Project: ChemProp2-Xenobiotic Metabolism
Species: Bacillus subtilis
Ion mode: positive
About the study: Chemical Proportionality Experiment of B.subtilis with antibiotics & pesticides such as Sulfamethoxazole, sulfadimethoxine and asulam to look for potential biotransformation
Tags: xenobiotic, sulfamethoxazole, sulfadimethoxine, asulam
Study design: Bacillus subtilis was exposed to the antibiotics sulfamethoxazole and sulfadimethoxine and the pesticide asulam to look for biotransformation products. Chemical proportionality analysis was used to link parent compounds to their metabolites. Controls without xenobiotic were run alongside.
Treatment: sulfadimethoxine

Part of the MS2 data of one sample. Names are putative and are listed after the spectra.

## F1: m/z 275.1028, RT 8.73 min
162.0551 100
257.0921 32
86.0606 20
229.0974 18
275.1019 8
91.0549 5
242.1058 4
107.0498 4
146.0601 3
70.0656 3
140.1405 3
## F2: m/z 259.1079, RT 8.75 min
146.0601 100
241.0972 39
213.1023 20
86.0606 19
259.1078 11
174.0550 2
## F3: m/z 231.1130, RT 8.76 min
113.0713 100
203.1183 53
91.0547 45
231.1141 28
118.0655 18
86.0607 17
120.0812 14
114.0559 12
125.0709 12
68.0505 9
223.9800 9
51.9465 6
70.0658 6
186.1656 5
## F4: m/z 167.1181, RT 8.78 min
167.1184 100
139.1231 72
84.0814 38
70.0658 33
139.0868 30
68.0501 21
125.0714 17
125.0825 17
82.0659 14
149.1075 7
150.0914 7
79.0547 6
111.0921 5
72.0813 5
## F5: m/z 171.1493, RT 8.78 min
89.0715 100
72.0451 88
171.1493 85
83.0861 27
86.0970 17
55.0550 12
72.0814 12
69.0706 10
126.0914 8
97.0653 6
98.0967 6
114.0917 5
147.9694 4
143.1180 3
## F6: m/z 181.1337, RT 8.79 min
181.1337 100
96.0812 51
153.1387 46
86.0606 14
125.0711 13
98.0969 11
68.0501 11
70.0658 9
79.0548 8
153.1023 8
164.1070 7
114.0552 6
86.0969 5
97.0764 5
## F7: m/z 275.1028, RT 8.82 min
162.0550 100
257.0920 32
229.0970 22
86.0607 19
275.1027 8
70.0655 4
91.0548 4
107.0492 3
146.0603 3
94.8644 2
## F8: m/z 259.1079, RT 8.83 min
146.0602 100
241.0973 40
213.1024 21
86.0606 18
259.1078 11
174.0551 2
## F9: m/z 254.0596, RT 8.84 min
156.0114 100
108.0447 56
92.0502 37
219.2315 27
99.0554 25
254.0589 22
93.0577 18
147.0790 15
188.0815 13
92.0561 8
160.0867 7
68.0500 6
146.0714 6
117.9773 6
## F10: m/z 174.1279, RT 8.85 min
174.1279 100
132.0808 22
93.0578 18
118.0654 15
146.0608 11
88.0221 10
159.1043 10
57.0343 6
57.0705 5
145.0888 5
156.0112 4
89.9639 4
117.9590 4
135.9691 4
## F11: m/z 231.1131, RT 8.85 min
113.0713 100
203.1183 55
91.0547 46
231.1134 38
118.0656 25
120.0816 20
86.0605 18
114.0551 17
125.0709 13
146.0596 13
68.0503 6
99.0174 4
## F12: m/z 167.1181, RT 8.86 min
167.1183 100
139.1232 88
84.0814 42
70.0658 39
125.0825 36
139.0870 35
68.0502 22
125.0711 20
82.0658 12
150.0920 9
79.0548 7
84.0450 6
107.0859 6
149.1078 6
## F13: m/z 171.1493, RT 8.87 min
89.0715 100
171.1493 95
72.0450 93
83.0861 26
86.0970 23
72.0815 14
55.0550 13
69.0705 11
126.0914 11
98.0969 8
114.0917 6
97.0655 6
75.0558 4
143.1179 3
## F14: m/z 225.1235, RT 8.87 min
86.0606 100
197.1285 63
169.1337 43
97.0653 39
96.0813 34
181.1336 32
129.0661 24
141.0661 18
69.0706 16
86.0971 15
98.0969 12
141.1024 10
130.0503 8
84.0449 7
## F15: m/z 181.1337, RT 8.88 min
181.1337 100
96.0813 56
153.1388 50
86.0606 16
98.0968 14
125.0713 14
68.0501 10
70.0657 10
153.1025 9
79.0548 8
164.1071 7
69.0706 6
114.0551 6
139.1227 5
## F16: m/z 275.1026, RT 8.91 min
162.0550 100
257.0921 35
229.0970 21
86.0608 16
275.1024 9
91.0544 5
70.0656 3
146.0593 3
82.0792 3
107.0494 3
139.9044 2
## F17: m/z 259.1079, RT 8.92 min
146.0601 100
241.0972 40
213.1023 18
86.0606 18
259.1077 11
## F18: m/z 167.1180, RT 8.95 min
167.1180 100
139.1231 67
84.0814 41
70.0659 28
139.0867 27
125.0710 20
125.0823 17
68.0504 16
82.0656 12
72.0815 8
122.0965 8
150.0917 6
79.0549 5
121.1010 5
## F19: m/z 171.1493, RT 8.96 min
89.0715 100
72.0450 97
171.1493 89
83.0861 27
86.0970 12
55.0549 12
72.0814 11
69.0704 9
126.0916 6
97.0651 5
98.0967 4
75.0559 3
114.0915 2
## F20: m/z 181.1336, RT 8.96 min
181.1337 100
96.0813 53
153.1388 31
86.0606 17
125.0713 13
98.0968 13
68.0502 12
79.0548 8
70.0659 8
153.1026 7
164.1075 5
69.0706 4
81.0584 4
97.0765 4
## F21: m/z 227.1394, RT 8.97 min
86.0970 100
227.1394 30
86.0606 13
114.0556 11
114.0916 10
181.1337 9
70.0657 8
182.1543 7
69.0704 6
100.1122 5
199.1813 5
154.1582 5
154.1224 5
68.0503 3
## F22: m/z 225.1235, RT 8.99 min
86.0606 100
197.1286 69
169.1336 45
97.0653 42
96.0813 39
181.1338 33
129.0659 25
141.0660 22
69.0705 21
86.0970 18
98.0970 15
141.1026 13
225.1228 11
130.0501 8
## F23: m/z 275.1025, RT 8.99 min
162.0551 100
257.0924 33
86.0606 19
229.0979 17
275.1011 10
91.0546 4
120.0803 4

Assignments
F1 (275.1028): Likely formula C14H14N2O4 ([M+H]+, ion C14H15N2O4+).
Ranked candidates for C14H14N2O4 [M+H]+: 4-[(4-oxo-1H-quinoline-2-carbonyl)amino]butanoic acid, O=C(O)CCCNC(=O)c1cc(=O)c2ccccc2[nH]1, p=13% | O=C1NC(=Cc2ccc(O)cc2)C(=O)N2CC(O)CC12 (in silico), p=4% | other, p=83%
F2 (259.1079): Composition C14H15N2O3+; not identified further.
Ranked candidates for C14H14N2O3 [M+H]+: O=C1C(=Cc2ccccc2)NC(=O)C2(O)CCCN12, p=15% | O=C1CCCN1C(=O)Cc1c[nH]c2ccc(O)cc12 (in silico), p=5% | other, p=80%
F3 (231.1130): Likely formula C13H14N2O2 ([M+H]+, ion C13H15N2O2+).
F4 (167.1181): Composition C9H15N2O+; not identified further.
F5 (171.1493): Likely formula C9H18N2O ([M+H]+, ion C9H19N2O+).
Ranked candidates for C9H18N2O [M+H]+: 3-Cyclohexyl-1,1-dimethylurea, CN(C)C(=O)NC1CCCCC1, p=19% | other, p=81%
F6 (181.1337): Composition C10H17N2O+; not identified further.
F7 (275.1028): Likely formula C14H14N2O4 ([M+H]+, ion C14H15N2O4+).
Ranked candidates for C14H14N2O4 [M+H]+: 4-[(4-oxo-1H-quinoline-2-carbonyl)amino]butanoic acid, O=C(O)CCCNC(=O)c1cc(=O)c2ccccc2[nH]1, p=13% | O=C1NC(=Cc2ccc(O)cc2)C(=O)N2CC(O)CC12 (in silico), p=4% | other, p=83%
F8 (259.1079): Composition C14H15N2O3+; not identified further.
Ranked candidates for C14H14N2O3 [M+H]+: O=C1C(=Cc2ccccc2)NC(=O)C2(O)CCCN12, p=15% | O=C1CCCN1C(=O)Cc1c[nH]c2ccc(O)cc12 (in silico), p=5% | other, p=80%
F9 (254.0596): Likely formula C10H11N3O3S ([M+H]+, ion C10H12N3O3S+).
F10 (174.1279): Likely formula C12H15N ([M+H]+, ion C12H16N+).
Ranked candidates for C12H15N [M+H]+: 2,2,4-Trimethyl-1,2-dihydroquinoline, CC1=CC(C)(C)Nc2ccccc21, p=39% | N-(cyclopenten-1-yl)-N-methylaniline, CN(C1=CCCC1)c1ccccc1, p=4% | other, p=57%
F11 (231.1131): Likely formula C13H14N2O2 ([M+H]+, ion C13H15N2O2+).
F12 (167.1181): Composition C9H15N2O+; not identified further.
F13 (171.1493): Likely formula C9H18N2O ([M+H]+, ion C9H19N2O+).
Ranked candidates for C9H18N2O [M+H]+: 3-Cyclohexyl-1,1-dimethylurea, CN(C)C(=O)NC1CCCCC1, p=19% | other, p=81%
F14 (225.1235): Composition C11H17N2O3+; not identified further.
F15 (181.1337): Composition C10H17N2O+; not identified further.
F16 (275.1026): Likely formula C14H14N2O4 ([M+H]+, ion C14H15N2O4+).
Ranked candidates for C14H14N2O4 [M+H]+: 4-[(4-oxo-1H-quinoline-2-carbonyl)amino]butanoic acid, O=C(O)CCCNC(=O)c1cc(=O)c2ccccc2[nH]1, p=13% | O=C1NC(=Cc2ccc(O)cc2)C(=O)N2CC(O)CC12 (in silico), p=4% | other, p=83%
F17 (259.1079): Composition C14H15N2O3+; not identified further.
Ranked candidates for C14H14N2O3 [M+H]+: O=C1C(=Cc2ccccc2)NC(=O)C2(O)CCCN12, p=15% | O=C1CCCN1C(=O)Cc1c[nH]c2ccc(O)cc12 (in silico), p=5% | other, p=80%
F18 (167.1180): Composition C9H15N2O+; not identified further.
F19 (171.1493): Likely formula C9H18N2O ([M+H]+, ion C9H19N2O+).
Ranked candidates for C9H18N2O [M+H]+: 3-Cyclohexyl-1,1-dimethylurea, CN(C)C(=O)NC1CCCCC1, p=19% | other, p=81%
F20 (181.1336): Composition C10H17N2O+; not identified further.
F21 (227.1394): Likely formula C11H18N2O3 ([M+H]+, ion C11H19N2O3+).
Ranked candidates for C11H18N2O3 [M+H]+: cyclo(L-Leu-L-4-Hyp), CC(C)CC1NC(=O)C2CC(O)CN2C1=O, p=15% | CC(C)CC1NC(=O)C2C(O)CCN2C1=O, p=11% | CCC(C)C1NC(=O)C2CC(O)CN2C1=O, p=6% | CCC(C)C1NC(=O)C2C(O)CCN2C1=O, p=4% | CC(C)CC1N=C(O)C2CCC(O)N2C1=O, p=3% | other, p=61%
F22 (225.1235): Composition C11H17N2O3+; not identified further.
F23 (275.1025): Likely formula C14H14N2O4 ([M+H]+, ion C14H15N2O4+).
Ranked candidates for C14H14N2O4 [M+H]+: 4-[(4-oxo-1H-quinoline-2-carbonyl)amino]butanoic acid, O=C(O)CCCNC(=O)c1cc(=O)c2ccccc2[nH]1, p=13% | O=C1NC(=Cc2ccc(O)cc2)C(=O)N2CC(O)CC12 (in silico), p=4% | other, p=83%
